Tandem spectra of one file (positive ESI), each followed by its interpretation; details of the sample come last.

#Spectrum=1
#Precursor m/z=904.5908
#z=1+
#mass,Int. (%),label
341.3042,6,C21H41O3+
627.5335,100,C41H71O4+
887.5643,15,C47H84O13P+ loss of NH3
904.5906,14,C47H87NO13P+ precursor
Ion C47H87NO13P+, likely [M+NH4]+ of C47H83O13P; structure open. Eluted at 6.0 min.

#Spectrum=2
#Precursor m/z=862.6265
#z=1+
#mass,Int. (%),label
264.2679,25,C18H34N+
282.2772,2,C18H36NO+
490.4991,4,
502.4890,6,
502.5066,3,
520.5069,77,C34H66NO2+
538.5209,13,C34H68NO3+
603.5297,7,
603.5548,2,
651.5281,2,
677.5312,7,
677.5596,4,
679.5475,4,
682.5461,3,
803.4881,3,
803.5290,3,
844.6144,69,C46H86NO12+ loss of H2O
862.6201,100,C46H88NO13+ precursor
[M+H]+ of C46H87NO13. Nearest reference: Hex2Cer 18:1;O2/16:0; the fit is partial. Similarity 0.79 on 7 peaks. Eluted at 5.9 min.

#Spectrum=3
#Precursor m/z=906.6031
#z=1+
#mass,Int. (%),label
341.3061,2,
627.4971,2,
629.5448,100,
630.5593,3,
889.5797,14,C47H86O13P+ loss of NH3
906.6010,13,C47H89NO13P+ precursor
[M+NH4]+ of PI 38:3, C47H85O13P (rule-based lipid annotation). Eluted at 6.4 min.

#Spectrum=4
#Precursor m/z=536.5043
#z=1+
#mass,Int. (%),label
250.2503,7,
262.2524,76,C18H32N+
280.2621,11,C18H34NO+
488.4811,3,
500.4758,13,
518.4918,100,C34H64NO2+ loss of H2O
536.5015,27,C34H66NO3+ precursor
Ion C34H66NO3+, likely [M+H]+ of C34H65NO3; structure open. Eluted at 6.3 min.

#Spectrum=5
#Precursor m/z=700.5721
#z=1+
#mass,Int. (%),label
252.2673,6,C17H34N+
256.2622,2,
264.2672,42,C18H34N+
282.2783,8,C18H36NO+
490.4944,5,C33H64NO+
502.4973,24,C34H64NO+
504.5115,5,C34H66NO+
520.5071,73,C34H66NO2+
538.5176,11,C34H68NO3+
682.5590,100,C40H76NO7+ loss of H2O
700.5700,29,C40H78NO8+ precursor
Fragments are those of a hexosylceramide. Mass fits HexCer 18:1;O2/16:0, C40H77NO8, as [M+H]+. Eluted at 6.1 min.

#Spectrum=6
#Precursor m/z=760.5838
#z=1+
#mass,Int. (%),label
86.0976,1,
124.9998,3,C2H6O4P+
166.0629,1,
184.0724,24,C5H15NO4P+
184.8568,2,
184.9668,1,
185.0650,2,
185.1681,1,
478.3298,1,
496.3395,1,C24H51NO7P+
504.3447,1,
522.3550,1,C26H53NO7P+
577.5184,1,
758.1583,6,
760.5812,100,C42H83NO8P+ precursor
Lipid: PC 34:1 (C42H82NO8P, [M+H]+). Eluted at 6.5 min.

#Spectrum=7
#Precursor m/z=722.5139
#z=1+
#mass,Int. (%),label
124.9995,3,
184.0729,100,C5H15NO4P+
185.0761,37,
186.0778,16,
361.2745,29,C23H37O3+
362.2459,18,
484.2816,3,
581.4902,11,C39H65O3+
720.2557,4,
Composition C41H73NO7P+; not identified further. Eluted at 6.1 min.

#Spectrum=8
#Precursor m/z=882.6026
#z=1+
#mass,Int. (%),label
605.5497,100,C39H73O4+
606.5574,2,
865.5773,13,C45H86O13P+ loss of NH3
882.6022,15,C45H89NO13P+ precursor
Ion C45H89NO13P+, likely [M+NH4]+ of C45H85O13P; structure open. Eluted at 6.4 min.

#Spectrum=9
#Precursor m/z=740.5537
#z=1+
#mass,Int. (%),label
184.0729,24,C5H15NO4P+
313.2721,1,C19H37O3+
314.2760,1,
315.2783,1,
551.5034,24,C35H67O4+
597.4877,1,
598.4908,3,C35H69NO4P+
599.4943,19,
723.5152,2,
740.5544,100,C42H79NO7P+ precursor
Lipid: PC O-34:4 (C42H78NO7P, [M+H]+). Eluted at 5.9 min.

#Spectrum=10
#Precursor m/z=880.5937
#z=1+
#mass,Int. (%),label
603.5345,100,C39H71O4+
604.5280,2,
822.5984,3,
863.5625,14,C45H84O13P+ loss of NH3
880.5858,21,C45H87NO13P+ precursor
Ion C45H87NO13P+, likely [M+NH4]+ of C45H83O13P; structure open. Class: Glycerophospholipids. Eluted at 5.9 min.

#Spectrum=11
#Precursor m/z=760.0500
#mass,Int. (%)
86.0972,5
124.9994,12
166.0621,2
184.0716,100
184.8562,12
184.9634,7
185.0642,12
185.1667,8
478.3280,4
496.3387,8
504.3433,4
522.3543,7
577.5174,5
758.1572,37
Unassigned. Eluted at 6.6 min.

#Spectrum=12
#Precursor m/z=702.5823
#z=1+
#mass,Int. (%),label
256.2628,4,C16H34NO+
266.2847,3,C18H36N+
284.2945,8,C18H38NO+
302.3051,3,
504.5137,3,C34H66NO+
522.5245,74,C34H68NO2+
540.5351,100,C34H70NO3+
702.5880,48,C40H80NO8+ precursor
Level 3: C40H79NO8 | [M+H]+ | HexCer 34:0;O2 or isomer. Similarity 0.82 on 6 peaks. Eluted at 6.4 min.

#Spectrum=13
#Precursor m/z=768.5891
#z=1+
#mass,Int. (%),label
124.9995,1,
184.0730,28,C5H15NO4P+
579.5295,1,
625.5164,1,
626.5234,1,
627.5266,10,
760.5847,14,
766.1340,1,
768.5865,100,C44H83NO7P+ precursor
Lipid: PC O-36:4 (C44H82NO7P, [M+H]+). Eluted at 6.6 min.

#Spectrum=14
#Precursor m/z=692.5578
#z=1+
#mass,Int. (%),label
124.9992,1,
184.0728,43,C5H15NO4P+
549.4869,1,
550.4897,2,
551.4947,12,
577.5179,1,
690.3531,1,
692.5555,100,C38H79NO7P+ precursor
Lipid: PC O-30:0 (C38H78NO7P, [M+H]+). Eluted at 6.2 min.

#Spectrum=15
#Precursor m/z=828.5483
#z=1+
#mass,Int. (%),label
184.0719,2,
623.5011,1,
627.5283,1,
628.5366,1,
629.5417,4,
645.4828,12,
769.4780,14,C43H71NaO8P+ loss of C3H9N
770.5605,2,
828.5533,100,C46H80NNaO8P+ precursor
Ion C46H80NNaO8P+, likely [M+Na]+ of C46H80NO8P; structure open. Eluted at 6.1 min.

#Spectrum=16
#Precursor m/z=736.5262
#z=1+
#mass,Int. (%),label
86.0976,3,
124.9996,8,C2H6O4P+
184.0722,100,C5H15NO4P+
185.0749,61,
186.0769,39,C8H12NO4+
361.2741,8,C23H37O3+
376.2607,5,
497.3421,3,
498.3435,3,
551.4980,3,
595.5062,4,
734.2252,12,
Lipid: PC O-34:6 (C42H74NO7P, [M+H]+). Eluted at 6.4 min.

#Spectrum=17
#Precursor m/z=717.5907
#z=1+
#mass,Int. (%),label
86.0973,3,
124.9993,7,C2H6O4P+
184.0722,85,C5H15NO4P+
699.5795,13,C40H80N2O5P+ loss of H2O
715.2978,5,
717.5880,100,C40H82N2O6P+ precursor
sphingomyelin; SM 35:1;O2; C40H81N2O6P; [M+H]+. Eluted at 6.1 min.

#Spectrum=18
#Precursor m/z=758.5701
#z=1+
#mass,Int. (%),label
86.0972,1,C5H12N+
124.9991,3,C2H6O4P+
166.0616,1,
184.0714,29,C9H12O4+•
184.8546,1,
184.9601,2,
185.0660,1,
185.1660,1,
476.3101,1,
494.3252,1,
504.3416,1,
522.3533,1,
575.4980,1,
756.1475,5,
758.5658,100,C42H81NO8P+ precursor
Lipid: PC 34:2 (C42H80NO8P, [M+H]+). Eluted at 6.1 min.

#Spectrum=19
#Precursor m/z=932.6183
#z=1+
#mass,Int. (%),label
655.5665,100,C43H75O4+
656.5714,2,
915.5938,16,C49H88O13P+ loss of NH3
932.6236,17,C49H91NO13P+ precursor
Ion C49H91NO13P+, likely [M+NH4]+ of C49H87O13P; structure open. Eluted at 6.4 min.

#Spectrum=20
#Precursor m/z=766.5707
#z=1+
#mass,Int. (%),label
184.0732,24,C5H15NO4P+
339.2898,11,C21H39O3+
581.5398,4,
625.5176,100,
626.5244,2,
Composition C44H81NO7P+; not identified further. Eluted at 6.5 min.

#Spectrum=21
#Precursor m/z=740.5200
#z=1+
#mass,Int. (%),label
203.1797,4,
239.2377,3,
269.2271,3,
313.2734,19,C19H37O3+
330.2801,4,C22H36NO+
361.2746,2,
367.2852,3,
454.2939,2,
597.5936,2,
599.5022,100,C39H67O4+
600.5243,4,
601.1115,3,
740.5212,30,C41H75NO8P+ precursor
[M+H]+ of PE 36:4, C41H74NO8P (rule-based lipid annotation). Only the total of carbons and double bonds is known. Eluted at 6.3 min.

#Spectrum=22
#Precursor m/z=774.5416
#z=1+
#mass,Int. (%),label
292.2986,2,
385.2737,62,C25H37O3+
390.2766,35,
508.2812,5,C27H43NO6P+
633.5238,20,C43H69O3+
756.5349,3,C45H75NO6P+ loss of H2O
774.5419,100,C45H77NO7P+ precursor
Ion C45H77NO7P+, likely [M+H]+ of C45H76NO7P; structure open. Class: Glycerophospholipids. Eluted at 6.6 min.

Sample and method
Source: Mus musculus
Sample: genotype: RAGE knockout; method: QTOF positive mode; treatment: adipocyte conditioned medium, palmitate + oleate; material: macrophages
Study: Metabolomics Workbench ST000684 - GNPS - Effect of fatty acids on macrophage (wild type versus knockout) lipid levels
Keywords: Metabolomics Workbench, ST000684, MS analysis
